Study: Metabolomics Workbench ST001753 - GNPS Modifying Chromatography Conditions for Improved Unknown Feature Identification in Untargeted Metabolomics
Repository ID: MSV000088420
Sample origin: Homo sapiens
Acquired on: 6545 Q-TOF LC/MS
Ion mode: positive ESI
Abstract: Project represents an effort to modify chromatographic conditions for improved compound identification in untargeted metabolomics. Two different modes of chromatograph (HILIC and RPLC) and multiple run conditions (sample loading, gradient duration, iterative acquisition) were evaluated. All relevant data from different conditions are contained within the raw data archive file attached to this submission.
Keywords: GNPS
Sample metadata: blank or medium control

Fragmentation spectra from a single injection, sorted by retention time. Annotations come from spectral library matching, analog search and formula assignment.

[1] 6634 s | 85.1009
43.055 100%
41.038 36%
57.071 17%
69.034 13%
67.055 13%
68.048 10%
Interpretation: Ion formula C6H13+; adduct and structure open. Confidence 0.98.
Annotated peaks: 57.071 = C4H9+ (C2H4 lost); 43.055 = C3H7+ (C3H6 lost); 41.038 = C3H5+ (C3H8 lost)

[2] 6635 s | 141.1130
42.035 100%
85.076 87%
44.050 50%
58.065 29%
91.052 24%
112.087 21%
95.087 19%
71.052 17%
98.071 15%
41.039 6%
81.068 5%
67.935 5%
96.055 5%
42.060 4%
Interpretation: C6H12N4, [M+H]+: Methenamine or an isomer (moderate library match). C1N2CN3CN1CN(C2)C3.
Annotated peaks: 112.087 = C5H10N3+ (CH3N lost); 98.071 = C4H8N3+ (C2H5N lost); 85.076 = C4H9N2+ (C2H4N2 lost); 58.065 = C3H8N+ (C3H5N3 lost); 44.050 = C2H6N+ (C4H7N3 lost); 42.035 = C2H4N+ (C4H9N3 lost)

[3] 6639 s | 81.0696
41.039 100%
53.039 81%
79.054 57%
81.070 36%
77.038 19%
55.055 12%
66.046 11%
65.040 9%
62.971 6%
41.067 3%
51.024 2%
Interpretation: Tentative composition C6H9+. Confidence 0.73.
Annotated peaks: 81.070 = C6H9+ (precursor); 65.040 = C5H5+ (CH4 lost); 55.055 = C4H7+ (C2H2 lost); 53.039 = C4H5+ (C2H4 lost); 41.039 = C3H5+ (C3H4 lost)

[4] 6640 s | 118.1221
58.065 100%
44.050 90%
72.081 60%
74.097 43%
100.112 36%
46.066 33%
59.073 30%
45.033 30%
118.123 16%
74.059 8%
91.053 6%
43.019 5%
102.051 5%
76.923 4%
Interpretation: C6H15NO, seen as [M+H]+. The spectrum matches N,N-Diethylethanolamine, CCN(CC)CCO (MSI level 2).
Annotated peaks: 118.123 = C6H16NO+ (precursor); 100.112 = C6H14N+ (H2O lost); 74.097 = C4H12N+ (C2H4O lost); 72.081 = C4H10N+ (C2H6O lost); 58.065 = C3H8N+ (C3H8O lost); 46.066 = C2H8N+ (C4H8O lost); 45.033 = C2H5O+ (C4H11N lost); 44.050 = C2H6N+ (C4H10O lost)

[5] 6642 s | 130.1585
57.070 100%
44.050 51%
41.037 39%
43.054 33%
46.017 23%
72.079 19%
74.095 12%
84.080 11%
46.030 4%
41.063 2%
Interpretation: Ion formula C8H20N+; adduct and structure open. Confidence 1.00.
Annotated peaks: 57.070 = C4H9+ (C4H11N lost); 44.050 = C2H6N+ (C6H14 lost); 43.054 = C3H7+ (C5H13N lost)

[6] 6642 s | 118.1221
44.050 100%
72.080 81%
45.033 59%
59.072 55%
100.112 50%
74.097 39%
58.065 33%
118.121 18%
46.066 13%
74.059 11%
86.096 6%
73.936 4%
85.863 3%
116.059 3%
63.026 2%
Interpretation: [M+H]+ of N,N-Diethylethanolamine (C6H15NO); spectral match. CCN(CC)CCO.
Annotated peaks: 100.112 = C6H14N+ (H2O lost); 74.097 = C4H12N+ (C2H4O lost); 72.080 = C4H10N+ (C2H6O lost); 58.065 = C3H8N+ (C3H8O lost); 46.066 = C2H8N+ (C4H8O lost); 45.033 = C2H5O+ (C4H11N lost); 44.050 = C2H6N+ (C4H10O lost)

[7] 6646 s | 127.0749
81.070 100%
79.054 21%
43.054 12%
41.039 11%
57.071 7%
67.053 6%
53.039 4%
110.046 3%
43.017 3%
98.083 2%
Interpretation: Ion formula C7H11O2+; adduct and structure open. Confidence 1.00.
Annotated peaks: 81.070 = C6H9+ (CH2O2 lost); 79.054 = C6H7+ (CH4O2 lost); 57.071 = C4H9+ (C3H2O2 lost); 43.054 = C3H7+ (C4H4O2 lost); 41.039 = C3H5+ (C4H6O2 lost)

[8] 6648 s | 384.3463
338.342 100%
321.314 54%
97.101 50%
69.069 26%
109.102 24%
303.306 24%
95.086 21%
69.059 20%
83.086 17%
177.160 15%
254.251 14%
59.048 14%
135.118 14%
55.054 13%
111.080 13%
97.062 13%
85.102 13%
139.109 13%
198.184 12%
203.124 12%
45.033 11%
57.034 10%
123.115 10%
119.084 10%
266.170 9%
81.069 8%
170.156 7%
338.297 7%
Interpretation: Ion C23H46NO3+, likely [M+H]+ of C23H45NO3; structure open. Confidence 0.98.
Annotated peaks: 338.342 = C22H44NO+ (CH2O2 lost); 321.314 = C22H41O+ (CH5NO2 lost); 303.306 = C22H39+ (CH7NO3 lost); 135.118 = C10H15+; 111.080 = C7H11O+; 109.102 = C8H13+; 97.101 = C7H13+; 95.086 = C7H11+; 85.102 = C6H13+; 83.086 = C6H11+; 81.069 = C6H9+; 69.069 = C5H9+; 57.034 = C3H5O+; 55.054 = C4H7+; 45.033 = C2H5O+
Structure candidates for C23H45NO3 [M+H]+, most likely first: 23-amino-23-oxotricosanoic acid, NC(=O)CCCCCCCCCCCCCCCCCCCCCC(=O)O, p=0.30; not listed, p=0.70

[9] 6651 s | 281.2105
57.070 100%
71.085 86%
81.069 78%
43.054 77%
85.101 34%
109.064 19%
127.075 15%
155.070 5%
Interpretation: Ion formula C17H29O3+; adduct and structure open. Confidence 0.99.
Annotated peaks: 155.070 = C8H11O3+; 127.075 = C7H11O2+; 109.064 = C7H9O+; 85.101 = C6H13+; 81.069 = C6H9+; 71.085 = C5H11+; 57.070 = C4H9+; 43.054 = C3H7+

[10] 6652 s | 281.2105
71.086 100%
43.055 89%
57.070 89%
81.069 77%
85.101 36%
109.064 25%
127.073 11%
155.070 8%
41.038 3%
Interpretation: Ion formula C17H29O3+; adduct and structure open. Confidence 0.99.
Annotated peaks: 155.070 = C8H11O3+; 109.064 = C7H9O+; 85.101 = C6H13+; 81.069 = C6H9+; 71.086 = C5H11+; 57.070 = C4H9+; 43.055 = C3H7+

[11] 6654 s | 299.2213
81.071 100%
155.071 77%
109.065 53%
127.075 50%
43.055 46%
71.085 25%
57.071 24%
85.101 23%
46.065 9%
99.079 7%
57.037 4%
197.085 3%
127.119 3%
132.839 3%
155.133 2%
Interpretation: Ion C17H31O4+, likely [M+H]+ of C17H30O4; structure open. Confidence 0.99.
Annotated peaks: 155.071 = C8H11O3+; 127.075 = C7H11O2+; 109.065 = C7H9O+; 85.101 = C6H13+; 81.071 = C6H9+; 71.085 = C5H11+; 57.071 = C4H9+; 43.055 = C3H7+
Structure candidates for C17H30O4 [M+H]+, most likely first: 2-(7-methyloctoxycarbonyl)cyclohexane-1-carboxylic acid, CC(C)CCCCCCOC(=O)C1CCCCC1C(=O)O (in silico), p=0.07; Mono-isononyl-cyclohexane-1,2-dicarboxylate, CCCCC(C)CCCOC(=O)C1CCCCC1C(=O)O, p=0.05; not listed, p=0.88

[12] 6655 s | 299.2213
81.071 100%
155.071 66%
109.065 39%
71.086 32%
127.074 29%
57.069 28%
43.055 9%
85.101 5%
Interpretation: Ion C17H31O4+, likely [M+H]+ of C17H30O4; structure open. Confidence 0.99.
Annotated peaks: 155.071 = C8H11O3+; 127.074 = C7H11O2+; 109.065 = C7H9O+; 85.101 = C6H13+; 81.071 = C6H9+; 71.086 = C5H11+; 57.069 = C4H9+; 43.055 = C3H7+
Structure candidates for C17H30O4 [M+H]+, most likely first: 2-(7-methyloctoxycarbonyl)cyclohexane-1-carboxylic acid, CC(C)CCCCCCOC(=O)C1CCCCC1C(=O)O (in silico), p=0.07; Mono-isononyl-cyclohexane-1,2-dicarboxylate, CCCCC(C)CCCOC(=O)C1CCCCC1C(=O)O, p=0.05; not listed, p=0.88

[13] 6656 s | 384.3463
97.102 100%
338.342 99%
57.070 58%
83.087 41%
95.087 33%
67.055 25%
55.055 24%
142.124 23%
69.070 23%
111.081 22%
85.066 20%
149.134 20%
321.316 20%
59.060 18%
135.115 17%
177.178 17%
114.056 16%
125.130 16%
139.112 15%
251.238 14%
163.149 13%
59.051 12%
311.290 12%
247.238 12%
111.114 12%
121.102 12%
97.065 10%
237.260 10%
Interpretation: Ion C23H46NO3+, likely [M+H]+ of C23H45NO3; structure open. Confidence 0.94.
Annotated peaks: 338.342 = C22H44NO+ (CH2O2 lost); 321.316 = C22H41O+ (CH5NO2 lost); 251.238 = C17H31O+; 163.149 = C12H19+; 149.134 = C11H17+; 139.112 = C9H15O+; 121.102 = C9H13+; 111.081 = C7H11O+; 97.102 = C7H13+; 97.065 = C6H9O+; 83.087 = C6H11+; 69.070 = C5H9+; 67.055 = C5H7+; 57.070 = C4H9+; 55.055 = C4H7+

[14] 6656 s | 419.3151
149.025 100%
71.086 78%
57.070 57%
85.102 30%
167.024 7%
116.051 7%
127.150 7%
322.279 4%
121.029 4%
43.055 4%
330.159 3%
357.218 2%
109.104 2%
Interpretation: Level 2: Diisononyl phthalate | C26H42O4 | [M+H]+ | CC(C)CCCCCCOC(=O)c1ccccc1C(=O)OCCCCCCC(C)C Regioisomers cannot be ruled out by MS2.
Annotated peaks: 121.029 = C7H5O2+; 85.102 = C6H13+; 71.086 = C5H11+; 57.070 = C4H9+

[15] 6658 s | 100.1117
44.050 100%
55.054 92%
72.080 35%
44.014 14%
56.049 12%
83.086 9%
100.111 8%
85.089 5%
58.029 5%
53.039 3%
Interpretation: Ion C6H14N+, likely [M+H]+ of C6H13N; structure open. Confidence 0.89.
Annotated peaks: 100.111 = C6H14N+ (precursor); 83.086 = C6H11+ (NH3 lost); 72.080 = C4H10N+ (C2H4 lost); 56.049 = C3H6N+ (C3H8 lost); 55.054 = C4H7+ (C2H7N lost); 44.050 = C2H6N+ (C4H8 lost)

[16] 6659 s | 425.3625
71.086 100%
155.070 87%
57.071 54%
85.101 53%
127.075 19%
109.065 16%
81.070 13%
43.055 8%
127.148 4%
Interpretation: [M+H]+, C26H48O4, CC(C)CCCCCCOC(=O)C1CCCCC1C(=O)OCCCCCCC(C)C, DINCH [level 2].
Annotated peaks: 155.070 = C8H11O3+; 127.148 = C9H19+; 127.075 = C7H11O2+; 109.065 = C7H9O+; 85.101 = C6H13+; 81.070 = C6H9+; 71.086 = C5H11+; 57.071 = C4H9+

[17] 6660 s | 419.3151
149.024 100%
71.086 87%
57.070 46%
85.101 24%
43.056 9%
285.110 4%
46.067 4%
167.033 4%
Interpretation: Bis(3,5,5-trimethylhexyl) phthalate, C26H42O4, [M+H]+, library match (level 2). SMILES CC(CCOC(=O)c1ccccc1C(=O)OCCC(C)CC(C)(C)C)CC(C)(C)C Regioisomers cannot be ruled out by MS2.
Annotated peaks: 167.033 = C8H7O4+; 149.024 = C8H5O3+; 85.101 = C6H13+; 71.086 = C5H11+; 57.070 = C4H9+

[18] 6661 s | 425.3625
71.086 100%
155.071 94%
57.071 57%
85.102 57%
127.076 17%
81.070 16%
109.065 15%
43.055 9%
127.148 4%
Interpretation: Neutral formula C26H48O4 ([M+H]+); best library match DINCH, SMILES CC(C)CCCCCCOC(=O)C1CCCCC1C(=O)OCCCCCCC(C)C.
Annotated peaks: 155.071 = C8H11O3+; 127.148 = C9H19+; 127.076 = C7H11O2+; 109.065 = C7H9O+; 85.102 = C6H13+; 81.070 = C6H9+; 71.086 = C5H11+; 57.071 = C4H9+

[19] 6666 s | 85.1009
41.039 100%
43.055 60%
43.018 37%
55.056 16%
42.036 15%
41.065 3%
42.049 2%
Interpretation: Ion formula C6H13+; adduct and structure open. May be an in-source fragment. Confidence 0.93.
Annotated peaks: 43.055 = C3H7+ (C3H6 lost); 41.039 = C3H5+ (C3H8 lost)

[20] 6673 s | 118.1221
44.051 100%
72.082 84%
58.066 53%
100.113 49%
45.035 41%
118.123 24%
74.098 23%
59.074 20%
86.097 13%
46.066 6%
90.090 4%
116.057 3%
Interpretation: C6H15NO, seen as [M+H]+. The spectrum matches N,N-Diethylethanolamine, CCN(CC)CCO (MSI level 2).
Annotated peaks: 118.123 = C6H16NO+ (precursor); 100.113 = C6H14N+ (H2O lost); 72.082 = C4H10N+ (C2H6O lost); 58.066 = C3H8N+ (C3H8O lost); 46.066 = C2H8N+ (C4H8O lost)

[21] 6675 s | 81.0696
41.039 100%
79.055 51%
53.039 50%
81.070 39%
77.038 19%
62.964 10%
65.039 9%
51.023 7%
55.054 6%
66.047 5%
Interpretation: Tentative composition C6H9+. Confidence 0.73.
Annotated peaks: 81.070 = C6H9+ (precursor); 65.039 = C5H5+ (CH4 lost); 55.054 = C4H7+ (C2H2 lost); 53.039 = C4H5+ (C2H4 lost); 51.023 = C4H3+ (C2H6 lost); 41.039 = C3H5+ (C3H4 lost)

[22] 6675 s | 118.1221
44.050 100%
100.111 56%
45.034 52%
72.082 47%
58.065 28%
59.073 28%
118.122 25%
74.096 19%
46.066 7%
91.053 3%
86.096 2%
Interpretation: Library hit: N,N-Diethylethanolamine; C6H15NO; [M+H]+; CCN(CC)CCO.
Annotated peaks: 118.122 = C6H16NO+ (precursor); 100.111 = C6H14N+ (H2O lost); 74.096 = C4H12N+ (C2H4O lost); 72.082 = C4H10N+ (C2H6O lost); 58.065 = C3H8N+ (C3H8O lost); 46.066 = C2H8N+ (C4H8O lost); 45.034 = C2H5O+ (C4H11N lost); 44.050 = C2H6N+ (C4H10O lost)
